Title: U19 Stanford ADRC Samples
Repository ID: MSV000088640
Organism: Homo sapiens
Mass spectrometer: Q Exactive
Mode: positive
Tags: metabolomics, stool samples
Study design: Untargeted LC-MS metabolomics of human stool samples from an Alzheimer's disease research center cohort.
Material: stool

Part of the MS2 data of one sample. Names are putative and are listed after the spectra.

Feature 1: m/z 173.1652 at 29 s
173.1651=52 C9H21N2O+ precursor | 157.1417=4 | 156.1384=42 C9H18NO+ (loss of NH3) | 131.1182=6 C6H15N2O+ (loss of C3H6) | 114.0915=11 C6H12NO+ (loss of C3H9N) | 103.1231=7 C5H15N2+ (loss of C4H6O) | 100.0757=8 C5H10NO+ (loss of C4H11N) | 88.0757=2 | 87.0998=6 | 86.0965=100 C5H12N+ (loss of C4H9NO) | 72.0811=3 | 71.0495=7 C4H7O+ (loss of C5H14N2) | 69.0702=2
Feature 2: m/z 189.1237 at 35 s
189.1237=4 C8H17N2O3+ precursor | 171.1130=1 | 144.1214=7 | 143.1182=83 C7H15N2O+ (loss of CH2O2) | 133.1055=4 | 132.1022=54 C6H14NO2+ (loss of C2H3NO) | 87.0999=6 | 86.0965=100 C5H12N+ (loss of C3H5NO3) | 75.0556=26 C2H7N2O+ (loss of C6H10O2) | 69.0702=4
Feature 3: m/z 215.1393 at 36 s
215.1392=10 C10H19N2O3+ precursor | 117.0741=5 | 116.0708=100 C5H10NO2+ (piece *N1CCCC1C(=O)O) | 102.0550=2 | 86.0966=6 C5H12N+ (loss of C5H7NO3) | 73.0844=2 | 72.0811=51 C4H10N+ valine immonium | 70.0655=10 C4H8N+ pyrrolinium (proline/pyrrolidine immonium) | 55.0548=3 C4H7+ (loss of C6H12N2O3)
Feature 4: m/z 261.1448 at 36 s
244.1376=6 | 243.1340=45 C11H19N2O4+ (loss of H2O) | 242.1497=2 | 225.1234=5 C11H17N2O3+ (loss of 2 H2O) | 216.0867=2 | 198.1323=11 | 197.1289=100 C10H17N2O2+ (loss of CH2O2 + H2O) | 184.0607=2 | 169.1336=4 | 143.1181=7 C7H15N2O+ (loss of C4H6O4) | 141.0661=2 | 133.1054=2 | 132.1022=41 C6H14NO2+ (loss of C5H7NO3) | 130.0695=2 | 129.0661=28 C5H9N2O2+ (loss of C6H12O3) | 102.0550=10 C4H8NO2+ (loss of C7H13NO3) | 87.0998=3 | 86.0965=57 C5H12N+ (loss of C6H9NO5) | 85.0479=2 | 84.0445=45 C4H6NO+ (loss of C7H15NO4) | 83.0605=1 | 69.0702=3
Feature 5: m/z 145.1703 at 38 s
145.1702=8 C8H21N2+ precursor | 130.0866=9 | 128.1072=8 | 127.0756=13 | 123.9647=5 | 121.9664=15 | 109.0650=4 | 103.9557=3 | 100.1121=11 C6H14N+ (loss of C2H7N) | 100.0758=4 | 99.0442=4 | 87.0999=6 | 87.0442=4 | 86.0966=100 C5H12N+ (loss of C3H9N) | 86.0602=5 | 85.0649=12 | 85.0285=6 | 84.0809=20 | 81.0701=12 | 72.0811=10 C4H10N+ (loss of C4H11N) | 69.0702=8 C5H9+ (loss of C3H12N2) | 60.0813=10 C3H10N+ (loss of C5H11N)
Feature 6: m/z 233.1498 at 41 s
233.1497=15 C10H21N2O4+ precursor | 215.1394=6 C10H19N2O3+ (loss of H2O) | 199.0969=8 | 192.0328=45 | 187.1444=18 C9H19N2O2+ (loss of CH2O2) | 181.0863=6 | 153.0913=4 | 146.0273=78 | 143.1183=3 | 135.0806=3 | 132.1022=28 C6H14NO2+ (loss of C4H7NO2) | 132.0294=6 C4H6NO4+ (loss of C6H15N) | 113.0599=4 | 100.0216=7 | 99.0442=6 C5H7O2+ (loss of C5H14N2O2) | 88.0394=7 C3H6NO2+ (loss of C7H15NO2) | 86.0965=24 C5H12N+ (loss of C5H9NO4) | 86.0238=3 | 75.0636=3 | 74.0603=100 C3H8NO+ (loss of C7H13NO3) | 70.0655=7 C4H8N+ (loss of C6H13NO4) | 56.0500=8 C3H6N+ (loss of C7H15NO4)
Feature 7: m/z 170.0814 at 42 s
170.0813=100 C8H12NO3+ precursor | 153.0914=14 | 153.0661=13 | 152.0708=35 C8H10NO2+ (loss of H2O) | 151.0867=15 | 148.9773=14 | 142.0866=32 C7H12NO2+ (loss of CO) | 138.1030=19 | 129.1025=51 | 126.0552=14 C6H8NO2+ (loss of C2H4O) | 124.0760=71 C7H10NO+ (loss of CH2O2) | 123.0806=15 | 111.0806=29 C7H11O+ (loss of CHNO2) | 111.0553=13 | 111.0443=26 C6H7O2+ (loss of C2H5NO) | 109.0650=23 C7H9O+ (loss of CH3NO2) | 100.1122=22 | 96.0809=13 C6H10N+ (loss of C2H2O3) | 95.0493=13 C6H7O+ (loss of C2H5NO2) | 86.0966=17 C5H12N+ (loss of C3O3) | 81.0701=21 C6H9+ (loss of C2H3NO3) | 70.0654=33 C4H8N+ (loss of C4H4O3)
Feature 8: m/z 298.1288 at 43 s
298.1283=9 C14H20NO6+ precursor | 281.1491=12 | 281.1223=17 | 280.1180=100 C14H18NO5+ (loss of H2O) | 263.1112=9 | 262.1077=44 C14H16NO4+ (loss of 2 H2O) | 252.1230=7 C13H18NO4+ (loss of CH2O2) | 244.0970=7 C14H14NO3+ (loss of 3 H2O) | 235.1445=8 | 235.1166=11 | 234.1126=87 C13H16NO3+ (loss of CH2O2 + H2O) | 216.1024=13 C13H14NO2+ (loss of CH6O4) | 198.0915=11 C13H12NO+ (loss of CH8O5) | 166.0867=12 C9H12NO2+ (loss of C5H8O4) | 144.0810=10 C10H10N+ (loss of C4H10O6) | 132.0811=20 C9H10N+ (loss of C5H10O6) | 131.0580=17 | 120.0810=31 C8H10N+ (loss of C6H10O6) | 108.0445=8 C6H6NO+ (loss of C8H14O5) | 87.0442=10 C4H7O2+ | 84.0809=14 C5H10N+ | 70.0655=7 C4H8N+

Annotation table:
1 (173.1652): Ion formula C9H21N2O+; adduct and structure open.
2 (189.1237): Likely formula C8H16N2O3 ([M+H]+, ion C8H17N2O3+).
Candidates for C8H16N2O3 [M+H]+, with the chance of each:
Gly-Ile, CCC(C)C(NC(=O)CN)C(=O)O, p=0.15
Gly-Leu, CC(C)CC(NC(=O)CN)C(=O)O, p=0.12
other, p=0.73
3 (215.1393): Neutral formula C10H18N2O3 ([M+H]+); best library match Valylproline, SMILES CC(C)C(N)C(=O)N1CCCC1C(=O)O.
4 (261.1448): Likely formula C11H20N2O5 ([M+H]+, ion C11H21N2O5+).
Candidates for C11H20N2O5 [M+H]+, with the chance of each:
glutamylisoleucine, CCC(C)C(NC(=O)C(N)CCC(=O)O)C(=O)O, p=0.43
Glu-Leu, CC(C)CC(NC(=O)C(N)CCC(=O)O)C(=O)O, p=0.03
gamma-Glu-Ile, CCC(C)C(NC(=O)CCC(N)C(=O)O)C(=O)O, p=0.03
other, p=0.51
5 (145.1703): Ion formula C8H21N2+; adduct and structure open.
Candidates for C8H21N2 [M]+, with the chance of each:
C[N+](C)(C)CCCCCN, p=0.53
other, p=0.47
6 (233.1498): Likely formula C10H20N2O4 ([M+H]+, ion C10H21N2O4+). Likely class: Carboxylic acids and derivatives.
7 (170.0814): Ion formula C8H12NO3+; adduct and structure open.
8 (298.1288): Likely formula C14H19NO6 ([M+H]+, ion C14H20NO6+). Likely class: Carboxylic acids and derivatives.
Candidates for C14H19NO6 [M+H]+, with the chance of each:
O=C(O)C(Cc1ccccc1)NCC1(O)OCC(O)C1O, p=0.24
O=C(O)C(Cc1ccccc1)NCC(=O)C(O)C(O)CO, p=0.19
other, p=0.57
